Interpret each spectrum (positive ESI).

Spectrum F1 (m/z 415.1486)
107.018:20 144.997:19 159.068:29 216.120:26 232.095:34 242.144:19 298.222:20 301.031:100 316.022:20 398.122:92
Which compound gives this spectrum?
Best structure, with high confidence: flecainide, O=C(NCC1CCCCN1)c1cc(OCC(F)(F)F)ccc1OCC(F)(F)F (C17H20F6N2O3, [M+H]+). Elutes at 3.1 min.
Ranked candidates for C17H20F6N2O3 [M+H]+: flecainide, O=C(NCC1CCCCN1)c1cc(OCC(F)(F)F)ccc1OCC(F)(F)F (1.00) | not listed (0.00)

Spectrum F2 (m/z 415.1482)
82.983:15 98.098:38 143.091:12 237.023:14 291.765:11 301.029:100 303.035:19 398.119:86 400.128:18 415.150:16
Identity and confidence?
Best structure, with high confidence: flecainide, O=C(NCC1CCCCN1)c1cc(OCC(F)(F)F)ccc1OCC(F)(F)F (C17H20F6N2O3, [M+H]+). Likely class: Benzene and substituted derivatives. Elutes at 3.4 min.
Ranked candidates for C17H20F6N2O3 [M+H]+: flecainide, O=C(NCC1CCCCN1)c1cc(OCC(F)(F)F)ccc1OCC(F)(F)F (1.00) | not listed (0.00)
Peak formulas, by exact mass: 301.029 C11H7F6O3+ | 398.119 C17H18F6NO3+

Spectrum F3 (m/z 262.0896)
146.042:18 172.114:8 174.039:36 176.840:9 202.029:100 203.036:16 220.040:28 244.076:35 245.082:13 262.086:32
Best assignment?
Best structure, with high confidence: Flumequine, CC1CCc2cc(F)cc3c(=O)c(C(=O)O)cn1c23 (C14H12FNO3, [M+H]+). Likely class: Quinolines and derivatives. Elutes at 4.5 min.
Ranked candidates for C14H12FNO3 [M+H]+: Flumequine, CC1CCc2cc(F)cc3c(=O)c(C(=O)O)cn1c23 (0.99) | not listed (0.01)
Peak formulas, by exact mass: 202.029 C11H5FNO2+ | 220.040 C11H7FNO3+ | 244.076 C14H11FNO2+ | 262.086 precursor

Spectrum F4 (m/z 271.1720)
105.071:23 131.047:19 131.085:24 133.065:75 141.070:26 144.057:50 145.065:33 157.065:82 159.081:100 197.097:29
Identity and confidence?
The ion is C18H23O2+. Likely class: Steroids and steroid derivatives. Elutes at 4.9 min.
Peak formulas, by exact mass: 105.071 C8H9+ | 131.085 C10H11+ | 133.065 C9H9O+ | 141.070 C11H9+ | 145.065 C10H9O+ | 157.065 C11H9O+ | 159.081 C11H11O+ | 197.097 C14H13O+

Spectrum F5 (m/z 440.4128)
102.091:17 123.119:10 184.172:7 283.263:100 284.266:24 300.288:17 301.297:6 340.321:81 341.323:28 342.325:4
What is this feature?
Ion C27H54NO3+, likely [M+H]+ of C27H53NO3; structure open. Likely class: Fatty Acyls. Elutes at 6.0 min.
Ranked candidates for C27H53NO3 [M+H]+: CCCCCCCCCCCCCCCC(=O)OCCN1C(C)(C)CC(O)CC1(C)C (in silico) (0.21) | not listed (0.79)
Peak formulas, by exact mass: 102.091 C5H12NO+ | 283.263 C18H35O2+ | 300.288 C18H38NO2+ | 340.321 C21H42NO2+

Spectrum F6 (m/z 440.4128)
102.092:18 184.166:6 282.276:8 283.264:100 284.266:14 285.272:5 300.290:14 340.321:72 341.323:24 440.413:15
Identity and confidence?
Ion C27H54NO3+, likely [M+H]+ of C27H53NO3; structure open. Likely class: Fatty Acyls. Elutes at 6.0 min.
Ranked candidates for C27H53NO3 [M+H]+: CCCCCCCCCCCCCCCC(=O)OCCN1C(C)(C)CC(O)CC1(C)C (in silico) (0.21) | not listed (0.79)
Peak formulas, by exact mass: 102.092 C5H12NO+ | 282.276 C18H36NO+ | 283.264 C18H35O2+ | 300.290 C18H38NO2+ | 340.321 C21H42NO2+ | 440.413 precursor

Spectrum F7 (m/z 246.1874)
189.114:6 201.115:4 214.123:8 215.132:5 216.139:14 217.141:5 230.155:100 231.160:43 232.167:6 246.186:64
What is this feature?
Ion C16H24NO+, likely [M+H]+ of C16H23NO; structure open. Elutes at 6.5 min.
Ranked candidates for C16H23NO [M+H]+: 5,7-ditert-butyl-2-methyl-1,3-benzoxazole, Cc1nc2cc(C(C)(C)C)cc(C(C)(C)C)c2o1 (0.33) | 6,8-ditert-butyl-2H-pyrano[2,3-c]pyridine, CC(C)(C)c1cc2c(c(C(C)(C)C)n1)OCC=C2 (0.04) | not listed (0.63)
Peak formulas, by exact mass: 216.139 C14H18NO+ | 230.155 C15H20NO+ | 232.167 C15H22NO+ | 246.186 precursor

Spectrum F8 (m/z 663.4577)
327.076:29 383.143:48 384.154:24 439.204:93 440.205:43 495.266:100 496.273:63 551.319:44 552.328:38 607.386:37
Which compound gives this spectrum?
The ion is C42H64O4P+. Elutes at 7.1 min.
Ranked candidates for C42H63O4P [M+H]+: Tris(2,4-di-tert-butylphenyl)phosphate, CC(C)(C)c1ccc(OP(=O)(Oc2ccc(C(C)(C)C)cc2C(C)(C)C)Oc2ccc(C(C)(C)C)cc2C(C)(C)C)c(C(C)(C)C)c1 (0.20) | not listed (0.80)
Peak formulas, by exact mass: 383.143 C22H24O4P+ | 439.204 C26H32O4P+ | 495.266 C30H40O4P+ | 607.386 C38H56O4P+

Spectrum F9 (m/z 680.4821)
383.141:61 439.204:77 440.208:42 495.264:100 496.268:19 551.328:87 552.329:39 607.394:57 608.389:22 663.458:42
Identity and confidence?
The ion is C42H67NO4P+. Likely class: Organic phosphoric acids and derivatives. Elutes at 7.3 min.
Peak formulas, by exact mass: 383.141 C22H24O4P+ | 439.204 C26H32O4P+ | 495.264 C30H40O4P+ | 551.328 C34H48O4P+ | 607.394 C38H56O4P+ | 608.389 C37H55NO4P+ | 663.458 C42H64O4P+

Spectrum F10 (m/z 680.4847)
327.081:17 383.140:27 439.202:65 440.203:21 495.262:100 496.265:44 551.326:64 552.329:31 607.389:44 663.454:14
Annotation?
The ion is C42H67NO4P+. Likely class: Organic phosphoric acids and derivatives. Elutes at 7.5 min.
Peak formulas, by exact mass: 383.140 C22H24O4P+ | 439.202 C26H32O4P+ | 495.262 C30H40O4P+ | 551.326 C34H48O4P+ | 607.389 C38H56O4P+ | 663.454 C42H64O4P+

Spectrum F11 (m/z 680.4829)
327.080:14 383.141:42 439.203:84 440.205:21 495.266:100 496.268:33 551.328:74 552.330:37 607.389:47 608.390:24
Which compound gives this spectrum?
The ion is C42H67NO4P+. Likely class: Organic phosphoric acids and derivatives. Elutes at 7.7 min.
Peak formulas, by exact mass: 383.141 C22H24O4P+ | 439.203 C26H32O4P+ | 495.266 C30H40O4P+ | 551.328 C34H48O4P+ | 607.389 C38H56O4P+ | 608.390 C37H55NO4P+

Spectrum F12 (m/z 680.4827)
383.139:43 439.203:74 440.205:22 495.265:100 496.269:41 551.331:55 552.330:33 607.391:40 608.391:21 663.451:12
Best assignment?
The ion is C42H67NO4P+. Likely class: Organic phosphoric acids and derivatives. Elutes at 7.8 min.
Peak formulas, by exact mass: 383.139 C22H24O4P+ | 439.203 C26H32O4P+ | 495.265 C30H40O4P+ | 551.331 C34H48O4P+ | 607.391 C38H56O4P+ | 608.391 C37H55NO4P+ | 663.451 C42H64O4P+

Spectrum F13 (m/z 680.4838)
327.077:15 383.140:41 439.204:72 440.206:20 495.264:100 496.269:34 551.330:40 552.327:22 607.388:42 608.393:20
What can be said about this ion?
The ion is C42H67NO4P+. Likely class: Organic phosphoric acids and derivatives. Elutes at 8.0 min.
Peak formulas, by exact mass: 383.140 C22H24O4P+ | 439.204 C26H32O4P+ | 495.264 C30H40O4P+ | 551.330 C34H48O4P+ | 552.327 C33H47NO4P+ | 607.388 C38H56O4P+

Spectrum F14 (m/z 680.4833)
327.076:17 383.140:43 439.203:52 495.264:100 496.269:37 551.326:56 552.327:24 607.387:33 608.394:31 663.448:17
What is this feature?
The ion is C42H67NO4P+. Likely class: Organic phosphoric acids and derivatives. Elutes at 8.0 min.
Peak formulas, by exact mass: 383.140 C22H24O4P+ | 439.203 C26H32O4P+ | 495.264 C30H40O4P+ | 551.326 C34H48O4P+ | 607.387 C38H56O4P+ | 663.448 C42H64O4P+

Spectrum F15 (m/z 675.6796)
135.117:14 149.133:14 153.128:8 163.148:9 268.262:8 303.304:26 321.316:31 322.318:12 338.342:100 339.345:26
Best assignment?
The ion is C44H87N2O2+. Elutes at 8.2 min.
Peak formulas, by exact mass: 135.117 C10H15+ | 149.133 C11H17+ | 153.128 C10H17O+ | 163.148 C12H19+ | 268.262 C17H34NO+ | 303.304 C22H39+ | 321.316 C22H41O+ | 338.342 C22H44NO+

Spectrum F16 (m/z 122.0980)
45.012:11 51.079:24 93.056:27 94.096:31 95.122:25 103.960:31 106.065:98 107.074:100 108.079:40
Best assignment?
Ion C8H12N+, likely [M+H]+ of C8H11N; structure open. Elutes at 8.7 min.
Ranked candidates for C8H11N [M+H]+: N,N-Dimethylaniline, CN(C)c1ccccc1 (0.21) | not listed (0.79)
Peak formulas, by exact mass: 106.065 C7H8N+

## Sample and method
Acquired on: maXis
Sample metadata: dose: 10 µM; extract: methanol; run type: standard
Data set: NIH Pharmacologically Active Library
MassIVE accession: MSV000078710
